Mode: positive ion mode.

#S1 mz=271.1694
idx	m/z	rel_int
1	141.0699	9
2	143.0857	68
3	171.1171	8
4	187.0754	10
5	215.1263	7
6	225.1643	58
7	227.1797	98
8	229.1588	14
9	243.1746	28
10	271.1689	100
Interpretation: Ion formula C18H23O2+; adduct and structure open. Eluted at 17.9 min.
Assigned peaks: m/z 271.1689 C18H23O2+ precursor; m/z 243.1746 C17H23O+ (CO lost); m/z 229.1588 C16H21O+ (C2H2O lost); m/z 227.1797 C17H23+ (CO2 lost); m/z 225.1643 C17H21+ (CH2O2 lost); m/z 187.0754 C12H11O2+ (C6H12 lost); m/z 171.1171 C13H15+; m/z 143.0857 C11H11+; m/z 141.0699 C11H9+

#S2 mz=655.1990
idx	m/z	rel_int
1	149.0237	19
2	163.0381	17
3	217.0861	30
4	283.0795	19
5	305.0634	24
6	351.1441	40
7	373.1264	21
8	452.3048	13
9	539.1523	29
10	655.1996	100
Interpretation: C31H36NaO14+; most likely C31H36O14 as [M+Na]+. No structure assigned. Eluted at 18.5 min.
Assigned peaks: m/z 655.1996 C31H36NaO14+ precursor; m/z 539.1523 C26H28NaO11+; m/z 373.1264 C18H22NaO7+; m/z 351.1441 C18H23O7+; m/z 305.0634 C13H14NaO7+; m/z 283.0795 C11H16NaO7+; m/z 217.0861 C13H13O3+; m/z 163.0381 C9H7O3+; m/z 149.0237 C8H5O3+

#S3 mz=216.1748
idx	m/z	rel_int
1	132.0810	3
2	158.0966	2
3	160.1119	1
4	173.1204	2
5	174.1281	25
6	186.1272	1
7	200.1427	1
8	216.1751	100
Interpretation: Ion formula C15H22N+; adduct and structure open. Eluted at 17.9 min.
Assigned peaks: m/z 216.1751 C15H22N+ precursor; m/z 174.1281 C12H16N+ (C3H6 lost); m/z 158.0966 C11H12N+ (C4H10 lost); m/z 132.0810 C9H10N+ (C6H12 lost)

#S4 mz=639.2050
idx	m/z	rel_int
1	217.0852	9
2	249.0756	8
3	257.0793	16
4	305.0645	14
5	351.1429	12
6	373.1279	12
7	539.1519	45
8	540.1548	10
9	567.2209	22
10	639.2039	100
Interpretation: C31H36NaO13+; most likely C31H36O13 as [M+Na]+. No structure assigned. Eluted at 18.4 min.
Assigned peaks: m/z 639.2039 C31H36NaO13+ precursor; m/z 539.1519 C26H28NaO11+; m/z 373.1279 C20H21O7+; m/z 351.1429 C18H23O7+; m/z 305.0645 C15H13O7+; m/z 249.0756 C13H13O5+; m/z 217.0852 C13H13O3+

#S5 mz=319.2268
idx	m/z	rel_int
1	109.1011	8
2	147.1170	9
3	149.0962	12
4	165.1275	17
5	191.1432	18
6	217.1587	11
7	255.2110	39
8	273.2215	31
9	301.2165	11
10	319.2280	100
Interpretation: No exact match. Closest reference: 7-hydroxy-1,4a-dimethyl-9-oxo-7-propan-2-yl-2,3,4,4b,5,6,10,10a-octahydrophenanthrene-1-carboxylic acid, CC(C)C1(O)C=C2C(=O)CC3C(C)(C(=O)O)CCCC3(C)C2CC1 ([M+H-H2O]+ 317.2111), shifted by +2.0157 (+H2). Ion formula C20H31O3+. Most simply two more hydrogens (a reduced form), position undetermined. The formula is firmer than the structure. Eluted at 18.6 min.
Assigned peaks: m/z 319.2280 C20H31O3+ precursor; m/z 301.2165 C20H29O2+ (H2O lost); m/z 273.2215 C19H29O+ (CH2O2 lost); m/z 255.2110 C19H27+ (CH2O2 + H2O lost); m/z 217.1587 C15H21O+; m/z 191.1432 C13H19O+; m/z 165.1275 C11H17O+; m/z 149.0962 C10H13O+; m/z 147.1170 C11H15+; m/z 109.1011 C8H13+

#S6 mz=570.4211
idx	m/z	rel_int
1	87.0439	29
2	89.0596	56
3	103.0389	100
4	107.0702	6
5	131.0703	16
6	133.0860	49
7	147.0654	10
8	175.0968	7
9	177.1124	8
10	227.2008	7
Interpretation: C28H60NO10+; most likely C28H56O10 as [M+NH4]+. No structure assigned. Eluted at 19.2 min.
Assigned peaks: m/z 227.2008 C14H27O2+; m/z 177.1124 C8H17O4+; m/z 175.0968 C8H15O4+; m/z 147.0654 C6H11O4+; m/z 133.0860 C6H13O3+; m/z 131.0703 C6H11O3+; m/z 107.0702 C4H11O3+; m/z 103.0389 C4H7O3+; m/z 89.0596 C4H9O2+; m/z 87.0439 C4H7O2+
Structure candidates for C28H56O10 [M+NH4]+, most likely first: 12% CCCCCCCCCCCCOC(=O)COCCOCCOCCOCCOCCOCCOCCO (in silico); 5% CCCCCCCCCCCCOCCOCCOCCOCCOCCOCCOCCOCC(=O)O; 83% other

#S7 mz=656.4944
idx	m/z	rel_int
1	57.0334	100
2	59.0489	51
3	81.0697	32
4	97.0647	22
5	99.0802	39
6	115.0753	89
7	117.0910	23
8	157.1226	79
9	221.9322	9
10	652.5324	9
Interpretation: C33H70NO11+; most likely C33H66O11 as [M+NH4]+. No structure assigned. Eluted at 19.0 min.
Assigned peaks: m/z 157.1226 C9H17O2+; m/z 117.0910 C6H13O2+; m/z 115.0753 C6H11O2+; m/z 99.0802 C6H11O+; m/z 97.0647 C6H9O+; m/z 81.0697 C6H9+; m/z 59.0489 C3H7O+; m/z 57.0334 C3H5O+
Structure candidates for C33H66O11 [M+NH4]+, most likely first: 10% C=CCOCC(C)OCC(C)OCC(C)OCC(C)OCC(C)OCC(C)OCC(C)OCC(C)OCC(C)OCC(C)O (in silico); 8% C=CCOC(C)COC(C)COC(C)COC(C)COC(C)COC(C)COC(C)COC(C)COC(C)COC(C)CO (in silico); 3% CCC(C)(C)C(=O)OCC(C)OCC(C)OCC(C)OCC(C)OCC(C)OCC(C)OCC(C)OCC(C)OCC(C)O; 3% C=CCOCCCOCCCOCCCOCCCOCCCOCCCOCCCOCCCOCCCOCC(C)O; 76% other

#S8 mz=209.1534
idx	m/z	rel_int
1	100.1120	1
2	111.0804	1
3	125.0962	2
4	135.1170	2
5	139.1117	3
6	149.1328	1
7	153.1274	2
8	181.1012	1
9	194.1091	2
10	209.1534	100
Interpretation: Ion formula C13H21O2+; adduct and structure open. Eluted at 18.3 min.
Assigned peaks: m/z 209.1534 C13H21O2+ precursor; m/z 153.1274 C10H17O+ (C3H4O lost); m/z 149.1328 C11H17+ (C2H4O2 lost); m/z 139.1117 C9H15O+ (C4H6O lost); m/z 135.1170 C10H15+ (C3H6O2 lost); m/z 125.0962 C8H13O+ (C5H8O lost); m/z 111.0804 C7H11O+ (C6H10O lost)

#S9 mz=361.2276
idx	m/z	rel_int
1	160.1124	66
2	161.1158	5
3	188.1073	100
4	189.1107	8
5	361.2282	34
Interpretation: C24H29N2O+; most likely C24H28N2O as [M+H]+. No structure assigned. Eluted at 19.4 min.
Assigned peaks: m/z 361.2282 C24H29N2O+ precursor; m/z 188.1073 C12H14NO+; m/z 160.1124 C11H14N+
Structure candidates for C24H28N2O [M+H]+, most likely first: 26% CN1C(=CC2C(=O)C(C)(C)c3ccccc3N2C)C(C)(C)c2ccccc21; 11% CN1C2=CC3(OC2C(C)(C)c2ccccc21)N(C)c1ccccc1C3(C)C; 5% CN(C)c1ccc(C=C2CCCC(=Cc3ccc(N(C)C)cc3)C2=O)cc1; 58% other

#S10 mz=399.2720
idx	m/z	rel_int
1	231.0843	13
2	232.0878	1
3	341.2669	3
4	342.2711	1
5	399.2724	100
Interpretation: C20H40NaO6+; most likely C20H40O6 as [M+Na]+. No structure assigned. Eluted at 19.2 min.
Assigned peaks: m/z 399.2724 C20H40NaO6+ precursor; m/z 341.2669 C18H38NaO4+ (C2H2O2 lost); m/z 231.0843 C8H16NaO6+
Structure candidates for C20H40O6 [M+Na]+, most likely first: 12% 2-[2-[2-(2-dodecoxyethoxy)ethoxy]ethoxy]acetic acid, CCCCCCCCCCCCOCCOCCOCCOCC(=O)O; 88% other

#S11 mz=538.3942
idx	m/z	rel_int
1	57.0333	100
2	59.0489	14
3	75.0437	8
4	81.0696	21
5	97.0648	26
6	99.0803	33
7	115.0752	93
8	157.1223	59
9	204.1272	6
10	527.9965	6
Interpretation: C27H56NO9+; most likely C27H52O9 as [M+NH4]+. No structure assigned. Eluted at 18.3 min.
Assigned peaks: m/z 157.1223 C9H17O2+; m/z 115.0752 C6H11O2+; m/z 99.0803 C6H11O+; m/z 97.0648 C6H9O+; m/z 81.0696 C6H9+; m/z 75.0437 C3H7O2+; m/z 59.0489 C3H7O+; m/z 57.0333 C3H5O+

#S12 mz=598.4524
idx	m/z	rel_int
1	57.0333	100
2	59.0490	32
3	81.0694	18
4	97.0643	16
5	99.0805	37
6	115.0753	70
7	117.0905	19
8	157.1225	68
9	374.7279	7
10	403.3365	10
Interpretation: C30H64NO10+; most likely C30H60O10 as [M+NH4]+. No structure assigned. Eluted at 18.6 min.
Assigned peaks: m/z 157.1225 C9H17O2+; m/z 117.0905 C6H13O2+; m/z 115.0753 C6H11O2+; m/z 99.0805 C6H11O+; m/z 97.0643 C6H9O+; m/z 81.0694 C6H9+; m/z 59.0490 C3H7O+; m/z 57.0333 C3H5O+
Structure candidates for C30H60O10 [M+NH4]+, most likely first: 18% C=CCOCC(C)OCC(C)OCC(C)OCC(C)OCC(C)OCC(C)OCC(C)OCC(C)OCC(C)O (in silico); 5% C=CCOC(C)COC(C)COC(C)COC(C)COC(C)COC(C)COC(C)COC(C)COC(C)CO (in silico); 77% other

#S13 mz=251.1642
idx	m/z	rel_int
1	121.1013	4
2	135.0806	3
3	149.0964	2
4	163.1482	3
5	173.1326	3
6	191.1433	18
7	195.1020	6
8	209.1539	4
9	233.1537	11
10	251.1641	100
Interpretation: Ion formula C15H23O3+; adduct and structure open. Eluted at 17.5 min.
Assigned peaks: m/z 251.1641 C15H23O3+ precursor; m/z 233.1537 C15H21O2+ (H2O lost); m/z 209.1539 C13H21O2+ (C2H2O lost); m/z 195.1020 C11H15O3+ (C4H8 lost); m/z 191.1433 C13H19O+ (C2H4O2 lost); m/z 173.1326 C13H17+ (C2H6O3 lost); m/z 163.1482 C12H19+ (C3H4O3 lost); m/z 149.0964 C10H13O+; m/z 135.0806 C9H11O+; m/z 121.1013 C9H13+

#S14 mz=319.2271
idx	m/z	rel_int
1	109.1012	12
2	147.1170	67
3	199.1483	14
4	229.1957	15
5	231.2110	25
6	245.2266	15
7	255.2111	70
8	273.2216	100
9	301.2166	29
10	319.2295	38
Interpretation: C20H31O3+; most likely C20H30O3 as [M+H]+. No structure assigned. Eluted at 18.2 min.
Assigned peaks: m/z 319.2295 C20H31O3+ precursor; m/z 301.2166 C20H29O2+ (H2O lost); m/z 273.2216 C19H29O+ (CH2O2 lost); m/z 255.2111 C19H27+ (CH2O2 + H2O lost); m/z 245.2266 C18H29+ (C2H2O3 lost); m/z 231.2110 C17H27+ (C3H4O3 lost); m/z 229.1957 C17H25+ (C3H6O3 lost); m/z 199.1483 C15H19+; m/z 147.1170 C11H15+; m/z 109.1012 C8H13+
Structure candidates for C20H30O3 [M+H]+, most likely first: 19% Isosteviol, CC12CCC3C(CCC4C(C)(C(=O)O)CCCC34C)(CC1=O)C2; 8% CC12CCC3C(CCC4C(C)(C(=O)O)CCCC43C)(C1)C(=O)C2; 5% Steviol, C=C1CC23CCC4C(C)(C(=O)O)CCCC4(C)C2CCC1(O)C3; 68% other

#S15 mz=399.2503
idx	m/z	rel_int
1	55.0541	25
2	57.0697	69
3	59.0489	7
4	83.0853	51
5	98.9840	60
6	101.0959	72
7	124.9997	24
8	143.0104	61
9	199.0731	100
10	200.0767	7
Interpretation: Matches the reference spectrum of Tri(butoxyethyl)phosphate. Formula C18H39O7P, ion [M+H]+, structure O(CCCC)CCOP(=O)(OCCOCCCC)OCCOCCCC. Eluted at 18.9 min.
Assigned peaks: m/z 199.0731 C6H16O5P+; m/z 143.0104 C2H8O5P+; m/z 124.9997 C2H6O4P+; m/z 101.0959 C6H13O+; m/z 98.9840 H4O4P+; m/z 83.0853 C6H11+; m/z 59.0489 C3H7O+; m/z 57.0697 C4H9+; m/z 55.0541 C4H7+

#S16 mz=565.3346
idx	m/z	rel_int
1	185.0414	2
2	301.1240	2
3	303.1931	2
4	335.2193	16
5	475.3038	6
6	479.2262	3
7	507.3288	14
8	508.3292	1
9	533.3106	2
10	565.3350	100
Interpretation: C29H50NaO9+; most likely C29H50O9 as [M+Na]+. No structure assigned. Eluted at 19.4 min.
Assigned peaks: m/z 565.3350 C29H50NaO9+ precursor; m/z 507.3288 C27H48NaO7+ (C2H2O2 lost); m/z 335.2193 C18H32NaO4+; m/z 303.1931 C17H28NaO3+; m/z 185.0414 C6H10NaO5+

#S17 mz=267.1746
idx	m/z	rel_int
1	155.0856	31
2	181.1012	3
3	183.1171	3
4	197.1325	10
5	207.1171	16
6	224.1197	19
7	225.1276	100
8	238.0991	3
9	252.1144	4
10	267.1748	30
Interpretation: Ion formula C19H23O+; adduct and structure open. Eluted at 19.4 min.
Assigned peaks: m/z 267.1748 C19H23O+ precursor; m/z 225.1276 C16H17O+ (C3H6 lost); m/z 224.1197 C16H16O+•; m/z 207.1171 C16H15+ (C3H8O lost); m/z 197.1325 C15H17+ (C4H6O lost); m/z 155.0856 C12H11+

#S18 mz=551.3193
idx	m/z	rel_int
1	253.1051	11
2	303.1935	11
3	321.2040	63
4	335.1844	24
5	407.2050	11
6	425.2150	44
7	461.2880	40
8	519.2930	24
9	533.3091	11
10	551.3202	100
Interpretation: C28H48NaO9+; most likely C28H48O9 as [M+Na]+. No structure assigned. Eluted at 18.2 min.
Assigned peaks: m/z 551.3202 C28H48NaO9+ precursor; m/z 533.3091 C28H46NaO8+ (H2O lost); m/z 519.2930 C27H44NaO8+ (CH4O lost); m/z 425.2150 C20H34NaO8+; m/z 335.1844 C19H27O5+; m/z 321.2040 C17H30NaO4+; m/z 303.1935 C17H28NaO3+; m/z 253.1051 C11H18NaO5+

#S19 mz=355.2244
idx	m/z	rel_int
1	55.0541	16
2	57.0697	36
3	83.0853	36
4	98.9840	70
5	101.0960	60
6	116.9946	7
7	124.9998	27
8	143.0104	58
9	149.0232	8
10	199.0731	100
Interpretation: C16H36O6P+; most likely C16H35O6P as [M+H]+. No structure assigned. Eluted at 18.6 min.
Assigned peaks: m/z 199.0731 C6H16O5P+; m/z 143.0104 C2H8O5P+; m/z 124.9998 C2H6O4P+; m/z 101.0960 C6H13O+; m/z 98.9840 H4O4P+; m/z 83.0853 C6H11+; m/z 57.0697 C4H9+; m/z 55.0541 C4H7+
Structure candidates for C16H35O6P [M+H]+, most likely first: 18% CCCCOCCOP(=O)(OCCCC)OCCOCCCC (in silico); 82% other

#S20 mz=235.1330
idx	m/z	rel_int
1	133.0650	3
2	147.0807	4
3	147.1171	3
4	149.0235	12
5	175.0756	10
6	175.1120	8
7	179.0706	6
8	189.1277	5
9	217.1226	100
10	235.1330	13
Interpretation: C14H19O3+; most likely C14H18O3 as [M+H]+. No structure assigned. Eluted at 18.0 min.
Assigned peaks: m/z 235.1330 C14H19O3+ precursor; m/z 217.1226 C14H17O2+ (H2O lost); m/z 189.1277 C13H17O+ (CH2O2 lost); m/z 179.0706 C10H11O3+ (C4H8 lost); m/z 175.1120 C12H15O+ (C2H4O2 lost); m/z 175.0756 C11H11O2+ (C3H8O lost); m/z 149.0235 C8H5O3+ (C6H14 lost); m/z 147.0807 C10H11O+ (C4H8O2 lost)

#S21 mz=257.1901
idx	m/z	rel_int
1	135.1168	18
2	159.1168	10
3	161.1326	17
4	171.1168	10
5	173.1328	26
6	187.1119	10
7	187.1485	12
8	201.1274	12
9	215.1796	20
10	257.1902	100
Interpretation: Ion formula C18H25O+; adduct and structure open. Eluted at 19.4 min.
Assigned peaks: m/z 257.1902 C18H25O+ precursor; m/z 215.1796 C16H23+ (C2H2O lost); m/z 201.1274 C14H17O+ (C4H8 lost); m/z 187.1485 C14H19+ (C4H6O lost); m/z 187.1119 C13H15O+ (C5H10 lost); m/z 173.1328 C13H17+ (C5H8O lost); m/z 171.1168 C13H15+ (C5H10O lost); m/z 161.1326 C12H17+ (C6H8O lost); m/z 159.1168 C12H15+ (C6H10O lost); m/z 135.1168 C10H15+

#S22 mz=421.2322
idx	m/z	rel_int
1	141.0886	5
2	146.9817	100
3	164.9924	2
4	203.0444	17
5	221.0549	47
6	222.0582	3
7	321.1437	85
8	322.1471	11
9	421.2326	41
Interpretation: C18H39NaO7P+; most likely C18H39O7P as [M+Na]+. No structure assigned. Eluted at 18.9 min.
Assigned peaks: m/z 421.2326 C18H39NaO7P+ precursor; m/z 321.1437 C12H27NaO6P+; m/z 221.0549 C6H15NaO5P+; m/z 203.0444 C6H13NaO4P+; m/z 146.9817 C2H5NaO4P+; m/z 141.0886 C6H14NaO2+
Structure candidates for C18H39O7P [M+Na]+, most likely first: 17% Tri(butoxyethyl)phosphate, CCCCOCCOP(=O)(OCCOCCCC)OCCOCCCC; 83% other

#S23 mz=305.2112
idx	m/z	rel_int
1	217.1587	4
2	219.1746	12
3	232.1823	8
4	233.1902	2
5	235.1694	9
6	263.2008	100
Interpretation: Ion formula C19H29O3+; adduct and structure open. Eluted at 18.7 min.
Assigned peaks: m/z 263.2008 C17H27O2+ (C2H2O lost); m/z 235.1694 C15H23O2+ (C4H6O lost); m/z 219.1746 C15H23O+ (C4H6O2 lost)

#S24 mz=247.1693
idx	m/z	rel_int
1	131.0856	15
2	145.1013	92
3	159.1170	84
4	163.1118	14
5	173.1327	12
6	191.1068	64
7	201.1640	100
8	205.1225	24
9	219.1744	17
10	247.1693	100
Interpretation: Ion formula C16H23O2+; adduct and structure open. Eluted at 18.5 min.
Assigned peaks: m/z 247.1693 C16H23O2+ precursor; m/z 219.1744 C15H23O+ (CO lost); m/z 205.1225 C13H17O2+ (C3H6 lost); m/z 201.1640 C15H21+ (CH2O2 lost); m/z 191.1068 C12H15O2+ (C4H8 lost); m/z 173.1327 C13H17+ (C3H6O2 lost); m/z 163.1118 C11H15O+ (C5H8O lost); m/z 159.1170 C12H15+ (C4H8O2 lost); m/z 145.1013 C11H13+; m/z 131.0856 C10H11+

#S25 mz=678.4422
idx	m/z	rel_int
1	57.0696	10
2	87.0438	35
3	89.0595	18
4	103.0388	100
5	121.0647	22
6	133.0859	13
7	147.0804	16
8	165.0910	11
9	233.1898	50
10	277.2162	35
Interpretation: C34H64NO12+; most likely C34H60O12 as [M+NH4]+. No structure assigned. Eluted at 18.8 min.
Assigned peaks: m/z 277.2162 C18H29O2+; m/z 233.1898 C16H25O+; m/z 165.0910 C10H13O2+; m/z 147.0804 C10H11O+; m/z 133.0859 C6H13O3+; m/z 121.0647 C8H9O+; m/z 103.0388 C4H7O3+; m/z 89.0595 C4H9O2+; m/z 87.0438 C4H7O2+; m/z 57.0696 C4H9+
Structure candidates for C34H60O12 [M+NH4]+, most likely first: 13% CC(C)(C)CC(C)(C)c1ccc(OCCOCCOCCOCCOCCOCCOCCOCCOCCOCC(=O)O)cc1 (in silico); 9% CCCCCCCCc1ccc(OCCOCCOCCOCCOCCOCCOCCOCCOCCOCC(=O)O)cc1; 78% other

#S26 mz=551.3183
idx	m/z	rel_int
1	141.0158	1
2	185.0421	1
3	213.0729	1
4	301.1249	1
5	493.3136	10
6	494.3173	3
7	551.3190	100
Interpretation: C28H48NaO9+; most likely C28H48O9 as [M+Na]+. No structure assigned. Eluted at 18.8 min.
Assigned peaks: m/z 551.3190 C28H48NaO9+ precursor; m/z 493.3136 C26H46NaO7+ (C2H2O2 lost); m/z 301.1249 C12H22NaO7+; m/z 213.0729 C8H14NaO5+; m/z 185.0421 C6H10NaO5+; m/z 141.0158 C4H6NaO4+
Structure candidates for C28H48O9 [M+Na]+, most likely first: 26% CCCCCCCCc1ccc(OCCOCCOCCOCCOCCOCCOCC(=O)O)cc1; 14% CC(C)(C)CC(C)(C)c1ccc(OCCOCCOCCOCCOCCOCCOCC(=O)O)cc1 (in silico); 60% other

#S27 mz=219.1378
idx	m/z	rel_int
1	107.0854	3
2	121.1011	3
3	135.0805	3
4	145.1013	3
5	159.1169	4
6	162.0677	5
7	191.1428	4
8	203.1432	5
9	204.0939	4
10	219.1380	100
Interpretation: Ion formula C14H19O2+; adduct and structure open. Eluted at 18.3 min.
Assigned peaks: m/z 219.1380 C14H19O2+ precursor; m/z 191.1428 C13H19O+ (CO lost); m/z 162.0677 C10H10O2+•; m/z 159.1169 C12H15+ (C2H4O2 lost); m/z 145.1013 C11H13+ (C3H6O2 lost); m/z 135.0805 C9H11O+ (C5H8O lost); m/z 121.1011 C9H13+ (C5H6O2 lost); m/z 107.0854 C8H11+

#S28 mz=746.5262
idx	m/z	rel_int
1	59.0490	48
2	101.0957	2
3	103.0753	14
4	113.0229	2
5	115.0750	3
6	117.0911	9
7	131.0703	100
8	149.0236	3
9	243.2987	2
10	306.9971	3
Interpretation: C36H76NO14+; most likely C36H72O14 as [M+NH4]+. No structure assigned. Eluted at 17.6 min.
Assigned peaks: m/z 131.0703 C6H11O3+; m/z 117.0911 C6H13O2+; m/z 103.0753 C5H11O2+; m/z 59.0490 C3H7O+
Structure candidates for C36H72O14 [M+NH4]+, most likely first: 16% CC(O)COC(C)COC(C)COC(C)COC(C)COC(C)COC(C)COC(C)COC(C)COC(C)COC(C)COCCC(=O)O; 84% other

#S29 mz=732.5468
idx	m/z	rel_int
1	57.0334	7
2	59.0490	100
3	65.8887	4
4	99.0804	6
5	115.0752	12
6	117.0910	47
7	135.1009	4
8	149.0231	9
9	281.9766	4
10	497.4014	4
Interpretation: C36H74O13, seen as [M+NH4]+; assigned to PPG (12), CC(O)COC(C)COC(C)COC(C)COC(C)COC(C)COC(C)COC(C)COC(C)COC(C)COC(C)COC(C)CO. Likely class: Organooxygen compounds. Eluted at 17.6 min.
Assigned peaks: m/z 149.0231 C8H5O3+; m/z 117.0910 C6H13O2+; m/z 115.0752 C6H11O2+; m/z 99.0804 C6H11O+; m/z 59.0490 C3H7O+; m/z 57.0334 C3H5O+
Structure candidates for C36H74O13 [M+NH4]+, most likely first: 91% PPG (12), CC(O)COC(C)COC(C)COC(C)COC(C)COC(C)COC(C)COC(C)COC(C)COC(C)COC(C)COC(C)CO; 9% other

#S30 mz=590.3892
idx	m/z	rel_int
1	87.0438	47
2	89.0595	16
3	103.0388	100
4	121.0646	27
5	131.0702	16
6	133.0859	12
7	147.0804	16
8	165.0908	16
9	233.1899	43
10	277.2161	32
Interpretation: C30H56NO10+; most likely C30H52O10 as [M+NH4]+. No structure assigned. Eluted at 18.8 min.
Assigned peaks: m/z 277.2161 C18H29O2+; m/z 233.1899 C16H25O+; m/z 165.0908 C10H13O2+; m/z 147.0804 C10H11O+; m/z 133.0859 C6H13O3+; m/z 131.0702 C6H11O3+; m/z 121.0646 C8H9O+; m/z 103.0388 C4H7O3+; m/z 89.0595 C4H9O2+; m/z 87.0438 C4H7O2+
Structure candidates for C30H52O10 [M+NH4]+, most likely first: 18% CC(C)(C)CC(C)(C)c1ccc(OCCOCCOCCOCCOCCOCCOCCOCC(=O)O)cc1 (in silico); 7% CCCCCCCCc1ccc(OCCOCCOCCOCCOCCOCCOCCOCC(=O)O)cc1; 75% other

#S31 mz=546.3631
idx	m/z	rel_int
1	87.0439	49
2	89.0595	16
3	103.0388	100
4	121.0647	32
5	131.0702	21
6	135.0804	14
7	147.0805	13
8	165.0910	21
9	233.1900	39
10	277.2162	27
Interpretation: C28H52NO9+; most likely C28H48O9 as [M+NH4]+. No structure assigned. Eluted at 18.8 min.
Assigned peaks: m/z 277.2162 C18H29O2+; m/z 233.1900 C16H25O+; m/z 165.0910 C10H13O2+; m/z 147.0805 C10H11O+; m/z 135.0804 C9H11O+; m/z 131.0702 C6H11O3+; m/z 121.0647 C8H9O+; m/z 103.0388 C4H7O3+; m/z 89.0595 C4H9O2+; m/z 87.0439 C4H7O2+
Structure candidates for C28H48O9 [M+NH4]+, most likely first: 22% CC(C)(C)CC(C)(C)c1ccc(OCCOCCOCCOCCOCCOCCOCC(=O)O)cc1 (in silico); 6% CCCCCCCCc1ccc(OCCOCCOCCOCCOCCOCCOCC(=O)O)cc1; 72% other

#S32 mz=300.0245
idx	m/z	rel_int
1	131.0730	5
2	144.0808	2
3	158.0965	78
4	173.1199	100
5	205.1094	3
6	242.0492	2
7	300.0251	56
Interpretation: No annotation. Eluted at 19.3 min.

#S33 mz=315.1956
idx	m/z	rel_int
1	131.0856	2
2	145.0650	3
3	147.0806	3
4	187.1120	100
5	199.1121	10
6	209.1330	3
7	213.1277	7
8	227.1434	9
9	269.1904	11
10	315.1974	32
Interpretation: Putatively 1,4a-dimethyl-9-oxo-7-propan-2-yl-3,4,10,10a-tetrahydro-2H-phenanthrene-1-carboxylic acid (C20H26O3, [M+H]+): CC(C)c1ccc2c(c1)C(=O)CC1C(C)(C(=O)O)CCCC21C. Eluted at 18.0 min.
Assigned peaks: m/z 315.1974 C20H27O3+ precursor; m/z 269.1904 C19H25O+ (CH2O2 lost); m/z 227.1434 C16H19O+ (C4H8O2 lost); m/z 213.1277 C15H17O+; m/z 209.1330 C16H17+; m/z 199.1121 C14H15O+; m/z 187.1120 C13H15O+; m/z 147.0806 C10H11O+; m/z 145.0650 C10H9O+; m/z 131.0856 C10H11+

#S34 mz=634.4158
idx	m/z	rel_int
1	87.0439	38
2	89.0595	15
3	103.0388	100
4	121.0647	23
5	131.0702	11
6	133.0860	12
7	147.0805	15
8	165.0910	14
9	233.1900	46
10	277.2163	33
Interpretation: C32H60NO11+; most likely C32H56O11 as [M+NH4]+. No structure assigned. Eluted at 18.8 min.
Assigned peaks: m/z 277.2163 C18H29O2+; m/z 233.1900 C16H25O+; m/z 165.0910 C10H13O2+; m/z 147.0805 C10H11O+; m/z 133.0860 C6H13O3+; m/z 131.0702 C6H11O3+; m/z 121.0647 C8H9O+; m/z 103.0388 C4H7O3+; m/z 89.0595 C4H9O2+; m/z 87.0439 C4H7O2+
Structure candidates for C32H56O11 [M+NH4]+, most likely first: 9% CC(C)(C)CC(C)(C)c1ccc(OCCOCCOCCOCCOCCOCCOCCOCCOCC(=O)O)cc1 (in silico); 6% CCCCCCCCc1ccccc1OCCOCCOCCOCCOCCOCCOCCOCCOCC(=O)O; 3% CCCCCCCCc1ccc(OCCOCCOCCOCCOCCOCCOCCOCCOCC(=O)O)cc1; 82% other

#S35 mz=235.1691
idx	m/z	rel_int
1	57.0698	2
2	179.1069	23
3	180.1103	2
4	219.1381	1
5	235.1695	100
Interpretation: C15H22O2, seen as [M+H]+; assigned to 3,5-Ditert-butyl-4-hydroxybenzaldehyde, CC(C)(C)c1cc(C=O)cc(C(C)(C)C)c1O. Eluted at 18.5 min.
Assigned peaks: m/z 235.1695 C15H23O2+ precursor; m/z 179.1069 C11H15O2+ from *c1cc(C=O)cc(C(C)(C)C)c1O; m/z 57.0698 C4H9+ from *C(C)(C)C
Structure candidates for C15H22O2 [M+H]+, most likely first: 91% 3,5-Ditert-butyl-4-hydroxybenzaldehyde, CC(C)(C)c1cc(C=O)cc(C(C)(C)C)c1O; 5% 3,5-Di-tert-butylsalicylaldehyde, CC(C)(C)c1cc(C=O)c(O)c(C(C)(C)C)c1; 4% other

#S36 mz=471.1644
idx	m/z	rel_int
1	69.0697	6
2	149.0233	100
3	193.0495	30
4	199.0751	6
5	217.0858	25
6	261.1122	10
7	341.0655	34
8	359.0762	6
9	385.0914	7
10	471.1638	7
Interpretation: Ion formula C25H27O9+; adduct and structure open. May be an in-source fragment. Eluted at 18.2 min.
Assigned peaks: m/z 471.1638 C25H27O9+ precursor; m/z 385.0914 C20H17O8+ (C5H10O lost); m/z 359.0762 C18H15O8+; m/z 341.0655 C18H13O7+; m/z 261.1122 C15H17O4+; m/z 217.0858 C13H13O3+; m/z 199.0751 C13H11O2+; m/z 193.0495 C10H9O4+; m/z 149.0233 C8H5O3+; m/z 69.0697 C5H9+

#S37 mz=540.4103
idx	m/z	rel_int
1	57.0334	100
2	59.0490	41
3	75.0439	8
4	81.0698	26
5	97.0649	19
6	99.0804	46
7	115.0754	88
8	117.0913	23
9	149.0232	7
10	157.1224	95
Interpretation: C27H58NO9+; most likely C27H54O9 as [M+NH4]+. No structure assigned. Eluted at 17.8 min.
Assigned peaks: m/z 157.1224 C9H17O2+; m/z 149.0232 C8H5O3+; m/z 117.0913 C6H13O2+; m/z 115.0754 C6H11O2+; m/z 99.0804 C6H11O+; m/z 97.0649 C6H9O+; m/z 81.0698 C6H9+; m/z 75.0439 C3H7O2+; m/z 59.0490 C3H7O+; m/z 57.0334 C3H5O+
Structure candidates for C27H54O9 [M+NH4]+, most likely first: 19% C=CCOCC(C)OCC(C)OCC(C)OCC(C)OCC(C)OCC(C)OCC(C)OCC(C)O (in silico); 3% C=CCOC(C)COC(C)COC(C)COC(C)COC(C)COC(C)COC(C)COC(C)CO (in silico); 78% other

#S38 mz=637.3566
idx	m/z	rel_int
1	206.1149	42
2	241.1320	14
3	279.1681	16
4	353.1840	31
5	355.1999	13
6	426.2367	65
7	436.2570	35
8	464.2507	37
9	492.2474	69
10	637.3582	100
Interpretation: C33H50N4NaO7+; most likely C33H50N4O7 as [M+Na]+. No structure assigned. Eluted at 19.0 min.
Assigned peaks: m/z 637.3582 C33H50N4NaO7+ precursor; m/z 492.2474 C26H35N3NaO5+; m/z 464.2507 C25H35N3NaO4+; m/z 436.2570 C24H35N3NaO3+; m/z 426.2367 C22H33N3NaO4+; m/z 355.1999 C19H28N2NaO3+; m/z 353.1840 C19H26N2NaO3+; m/z 279.1681 C13H24N2NaO3+; m/z 206.1149 C10H17NNaO2+

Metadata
Source given for the study: environmental samples
MS platform: Q Exactive
Preparation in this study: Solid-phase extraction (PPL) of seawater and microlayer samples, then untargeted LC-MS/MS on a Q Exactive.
Material: dissolved organic matter
Setting: seaspray mesocosm
Extract: solid-phase extraction (PPL)
Data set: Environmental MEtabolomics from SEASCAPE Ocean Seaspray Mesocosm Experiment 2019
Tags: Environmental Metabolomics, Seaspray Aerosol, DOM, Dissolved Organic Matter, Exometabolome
